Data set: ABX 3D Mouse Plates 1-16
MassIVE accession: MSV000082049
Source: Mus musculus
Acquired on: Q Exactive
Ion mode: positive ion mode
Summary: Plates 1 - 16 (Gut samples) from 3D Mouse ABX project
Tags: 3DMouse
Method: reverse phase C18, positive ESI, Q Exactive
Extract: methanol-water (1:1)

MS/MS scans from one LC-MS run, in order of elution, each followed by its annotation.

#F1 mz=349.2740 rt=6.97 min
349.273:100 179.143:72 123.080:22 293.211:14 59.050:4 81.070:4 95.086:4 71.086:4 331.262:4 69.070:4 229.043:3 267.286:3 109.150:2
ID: Composition C22H37O3+; not identified further.
Annotated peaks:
59.050 C3H7O+
69.070 C5H9+
71.086 C5H11+
81.070 C6H9+
95.086 C7H11+
123.080 C8H11O+
179.143 C12H19O+ loss of C10H18O2
293.211 C18H29O3+ loss of C4H8
331.262 C22H35O2+ loss of H2O
349.273 C22H37O3+ precursor

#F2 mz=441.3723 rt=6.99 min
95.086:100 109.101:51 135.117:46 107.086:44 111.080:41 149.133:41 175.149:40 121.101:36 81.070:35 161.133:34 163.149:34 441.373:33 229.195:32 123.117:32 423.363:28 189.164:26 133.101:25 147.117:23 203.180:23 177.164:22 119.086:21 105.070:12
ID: C30H49O2+; most likely C30H48O2 as [M+H]+. No structure assigned. Class: Prenol lipids.
Structure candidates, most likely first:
29% Soyaspongenol C, CC1(C)C=CC2(C)CCC3(C)C(=CCC4C5(C)CCC(O)C(C)(CO)C5CCC43C)C2C1 as [M+H]+
8% soyasapogenol B, CC1(C)CC(O)C2(C)CCC3(C)C(=CCC4C5(C)CCC(O)C(C)(CO)C5CCC43C)C2C1 as [M+H-H2O]+
3% CC1C(=O)CCC2C1(C)CCC1C2(C)CCC2(C)C3CC(C)(CO)CCC3(CO)CCC12C as [M+H-H2O]+
60% something else
Annotated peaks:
81.070 C6H9+
95.086 C7H11+
105.070 C8H9+
107.086 C8H11+
109.101 C8H13+
111.080 C7H11O+
119.086 C9H11+
121.101 C9H13+
123.117 C9H15+
133.101 C10H13+
135.117 C10H15+
147.117 C11H15+
149.133 C11H17+
161.133 C12H17+
163.149 C12H19+
175.149 C13H19+
177.164 C13H21+
189.164 C14H21+
203.180 C15H23+
229.195 C17H25+
423.363 C30H47O+ loss of H2O
441.373 C30H49O2+ precursor

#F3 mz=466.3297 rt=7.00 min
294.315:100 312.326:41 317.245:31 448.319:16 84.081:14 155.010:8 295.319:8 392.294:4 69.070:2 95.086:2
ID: C23H49NO6P+; most likely C23H48NO6P as [M+H]+. No structure assigned. Class: Glycerophospholipids.
Structure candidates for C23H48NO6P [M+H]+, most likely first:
9% CCCCCCCCC=CCCCCCCCCNCCOP(=O)(O)OCC(O)CO (in silico)
91% something else
Annotated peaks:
84.081 C5H10N+
155.010 C3H8O5P+
294.315 C20H40N+ loss of C3H9O6P
312.326 C20H42NO+ loss of C3H7O5P
448.319 C23H47NO5P+ loss of H2O

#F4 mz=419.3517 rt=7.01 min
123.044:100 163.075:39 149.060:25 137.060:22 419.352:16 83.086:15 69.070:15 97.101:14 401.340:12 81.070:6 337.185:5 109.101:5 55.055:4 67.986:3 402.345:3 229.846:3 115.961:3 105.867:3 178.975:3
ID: Composition C27H47O3+; not identified further.
Structure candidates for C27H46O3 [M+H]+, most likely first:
5% 1-(3,5-dihydroxyphenyl)henicosan-2-one, CCCCCCCCCCCCCCCCCCCC(=O)Cc1cc(O)cc(O)c1
3% 2-(21-hydroxyhenicos-1-enyl)benzene-1,3-diol, OCCCCCCCCCCCCCCCCCCCC=Cc1c(O)cccc1O
3% OCCCCCCC=CCCCCCCCCCCCCCc1cc(O)cc(O)c1 (in silico)
89% something else
Annotated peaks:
69.070 C5H9+
81.070 C6H9+
83.086 C6H11+
97.101 C7H13+
109.101 C8H13+
123.044 C7H7O2+
137.060 C8H9O2+
149.060 C9H9O2+
163.075 C10H11O2+
401.340 C27H45O2+ loss of H2O
419.352 C27H47O3+ precursor

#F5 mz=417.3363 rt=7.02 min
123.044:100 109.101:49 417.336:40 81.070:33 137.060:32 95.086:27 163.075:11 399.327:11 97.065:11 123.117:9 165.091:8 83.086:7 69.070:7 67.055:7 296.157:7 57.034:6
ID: Composition C27H45O3+; not identified further.
Annotated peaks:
57.034 C3H5O+
67.055 C5H7+
69.070 C5H9+
81.070 C6H9+
83.086 C6H11+
95.086 C7H11+
97.065 C6H9O+
109.101 C8H13+
123.044 C7H7O2+
123.117 C9H15+
137.060 C8H9O2+
163.075 C10H11O2+
165.091 C10H13O2+
399.327 C27H43O2+ loss of H2O
417.336 C27H45O3+ precursor

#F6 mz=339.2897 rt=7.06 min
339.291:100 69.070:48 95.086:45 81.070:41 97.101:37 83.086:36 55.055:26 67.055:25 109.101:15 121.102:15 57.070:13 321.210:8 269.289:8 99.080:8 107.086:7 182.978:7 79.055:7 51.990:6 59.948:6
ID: Composition C21H39O3+; not identified further. Class: Glycerolipids.
Annotated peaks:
55.055 C4H7+
57.070 C4H9+
67.055 C5H7+
69.070 C5H9+
79.055 C6H7+
81.070 C6H9+
83.086 C6H11+
95.086 C7H11+
97.101 C7H13+
99.080 C6H11O+
107.086 C8H11+
109.101 C8H13+
121.102 C9H13+
339.291 C21H39O3+ precursor

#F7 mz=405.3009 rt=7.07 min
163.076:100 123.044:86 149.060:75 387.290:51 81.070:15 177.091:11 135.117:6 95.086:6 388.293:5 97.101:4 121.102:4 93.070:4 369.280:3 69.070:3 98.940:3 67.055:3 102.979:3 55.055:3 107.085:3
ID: Composition C25H41O4+; not identified further. Class: Fatty Acyls.
Annotated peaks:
81.070 C6H9+
95.086 C7H11+
97.101 C7H13+
123.044 C7H7O2+
135.117 C10H15+
149.060 C9H9O2+
163.076 C10H11O2+
177.091 C11H13O2+
387.290 C25H39O3+ loss of H2O

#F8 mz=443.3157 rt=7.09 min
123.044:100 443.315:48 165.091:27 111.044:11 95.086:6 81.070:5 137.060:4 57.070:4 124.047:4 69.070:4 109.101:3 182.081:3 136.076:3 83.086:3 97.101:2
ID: C28H43O4+; most likely C28H42O4 as [M+H]+. No structure assigned.
Structure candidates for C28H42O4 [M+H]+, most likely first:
20% 5-[16-(3,5-dihydroxyphenyl)hexadecyl]benzene-1,3-diol, Oc1cc(O)cc(CCCCCCCCCCCCCCCCc2cc(O)cc(O)c2)c1 (in silico)
80% something else
Annotated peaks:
81.070 C6H9+
95.086 C7H11+
111.044 C6H7O2+
123.044 C7H7O2+
137.060 C8H9O2+
165.091 C10H13O2+
443.315 C28H43O4+ precursor

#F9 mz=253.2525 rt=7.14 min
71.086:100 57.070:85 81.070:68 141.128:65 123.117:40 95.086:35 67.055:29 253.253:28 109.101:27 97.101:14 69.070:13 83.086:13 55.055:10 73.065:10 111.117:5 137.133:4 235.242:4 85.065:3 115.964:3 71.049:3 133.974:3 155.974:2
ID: Composition C17H33O+; not identified further. Class: Fatty Acyls.
Annotated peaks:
55.055 C4H7+ loss of C13H26O
57.070 C4H9+ loss of C13H24O
67.055 C5H7+ loss of C12H26O
69.070 C5H9+ loss of C12H24O
71.086 C5H11+ loss of C12H22O
73.065 C4H9O+ loss of C13H24
81.070 C6H9+ loss of C11H24O
83.086 C6H11+ loss of C11H22O
95.086 C7H11+ loss of C10H22O
97.101 C7H13+ loss of C10H20O
109.101 C8H13+ loss of C9H20O
111.117 C8H15+ loss of C9H18O
123.117 C9H15+ loss of C8H18O
141.128 C9H17O+ loss of C8H16
253.253 C17H33O+ precursor

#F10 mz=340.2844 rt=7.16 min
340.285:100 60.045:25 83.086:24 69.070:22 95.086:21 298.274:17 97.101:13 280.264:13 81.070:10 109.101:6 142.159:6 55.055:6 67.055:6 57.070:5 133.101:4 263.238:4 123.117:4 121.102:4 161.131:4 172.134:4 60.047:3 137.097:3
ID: Composition C20H38NO3+; not identified further.
Annotated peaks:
55.055 C4H7+
57.070 C4H9+
60.045 C2H6NO+
67.055 C5H7+
69.070 C5H9+
81.070 C6H9+
83.086 C6H11+
95.086 C7H11+
97.101 C7H13+
109.101 C8H13+
121.102 C9H13+
123.117 C9H15+
133.101 C10H13+
137.097 C9H13O+
142.159 C9H20N+ loss of C11H18O3
172.134 C9H18NO2+ loss of C11H20O
263.238 C18H31O+ loss of C2H7NO2
280.264 C18H34NO+ loss of C2H4O2
298.274 C18H36NO2+ loss of C2H2O
340.285 C20H38NO3+ precursor

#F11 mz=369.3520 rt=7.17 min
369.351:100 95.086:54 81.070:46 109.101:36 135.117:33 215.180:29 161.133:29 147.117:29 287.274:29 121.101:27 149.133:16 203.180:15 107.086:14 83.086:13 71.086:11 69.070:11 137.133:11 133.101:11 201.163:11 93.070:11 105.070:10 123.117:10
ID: Composition C27H45+; not identified further. Class: Steroids and steroid derivatives.
Annotated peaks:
69.070 C5H9+
71.086 C5H11+
81.070 C6H9+
83.086 C6H11+
93.070 C7H9+
95.086 C7H11+
105.070 C8H9+
107.086 C8H11+
109.101 C8H13+
121.101 C9H13+
123.117 C9H15+
133.101 C10H13+
135.117 C10H15+
137.133 C10H17+
147.117 C11H15+
149.133 C11H17+
161.133 C12H17+
203.180 C15H23+ loss of C12H22
215.180 C16H23+ loss of C11H22
287.274 C21H35+ loss of C6H10
369.351 C27H45+ precursor

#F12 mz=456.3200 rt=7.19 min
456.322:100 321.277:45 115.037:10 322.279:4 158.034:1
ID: Not annotated.
